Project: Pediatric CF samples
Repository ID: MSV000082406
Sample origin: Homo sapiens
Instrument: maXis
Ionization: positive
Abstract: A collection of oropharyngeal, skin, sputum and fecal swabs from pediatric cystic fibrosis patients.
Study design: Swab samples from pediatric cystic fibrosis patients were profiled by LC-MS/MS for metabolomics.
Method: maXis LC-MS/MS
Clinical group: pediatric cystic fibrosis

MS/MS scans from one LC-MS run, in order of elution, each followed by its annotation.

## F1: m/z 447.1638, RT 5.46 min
{"peaks": [[105.0336, 29, "C7H5O+"], [121.0671, 4], [149.0219, 37], [149.0590, 100, "C9H9O2+"], [150.0627, 11], [163.0742, 4], [193.0496, 5, "C10H9O4+"], [193.0828, 5], [227.1247, 7], [229.0652, 12, "C17H9O+"], [233.0757, 3], [291.0924, 4], [327.1410, 6], [445.2532, 4]]}
Assignment: Composition C23H27O9+; not identified further. Another ion of the same compound would help confirm this. (p = 0.94)

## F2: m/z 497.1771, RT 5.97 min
{"peaks": [[153.0018, 1], [233.0777, 53, "C11H14NaO4+"], [234.0785, 3], [261.1097, 6, "C13H18NaO4+"], [375.1355, 2], [381.0934, 40, "C19H18NaO7+"], [382.0960, 5], [383.0986, 1], [497.1774, 100, "C25H30NaO9+ (precursor)"]]}
Assignment: Ion C25H30NaO9+, likely [M+Na]+ of C25H30O9; structure open. Likely class: Benzene and substituted derivatives. (p = 0.90)

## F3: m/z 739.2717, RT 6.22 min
{"peaks": [[337.1000, 3], [381.0889, 4], [381.1292, 100, "C20H22NaO6+"], [382.1325, 19], [737.2546, 4], [737.5053, 22]]}
Assignment: Composition C40H44NaO12+; not identified further. (p = 0.95)

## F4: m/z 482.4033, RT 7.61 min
{"peaks": [[85.1008, 11, "C6H13+"], [89.0592, 59], [105.0343, 17], [133.0853, 100], [134.0875, 13], [149.0562, 19], [177.1117, 31], [195.1211, 11, "C8H19O5+"], [239.1484, 22, "C10H23O6+"], [283.1723, 58], [363.1176, 8], [450.2768, 15], [465.3776, 23, "C25H53O7+"], [466.3756, 7]]}
Assignment: Ion C25H56NO7+, likely [M+NH4]+ of C25H52O7; structure open. Likely class: Organooxygen compounds. (p = 0.91).
Structure candidates for C25H52O7 [M+NH4]+, most likely first: CCCCCCCCCCCCCOCCOCCOCCOCCOCCOCCO, p=0.30; CC(C)CCCCCCCCCCOCCOCCOCCOCCOCCOCCO, p=0.12; something else, p=0.58

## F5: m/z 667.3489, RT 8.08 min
{"peaks": [[184.0742, 5], [325.1968, 56], [326.1967, 14], [337.0965, 8], [338.1076, 5, "C22H13FN3+"], [355.2771, 17, "C25H36F+"], [365.1375, 100, "C23H17N4O+"], [366.1375, 21, "C24H17FN3+"], [631.3915, 4], [663.4669, 4], [664.4670, 13], [665.3896, 5], [665.4267, 5], [665.4690, 5]]}
Assignment: Formula C37H43FN8O3 ([M+H]+), rings plus double bonds: 20. No structure assigned.
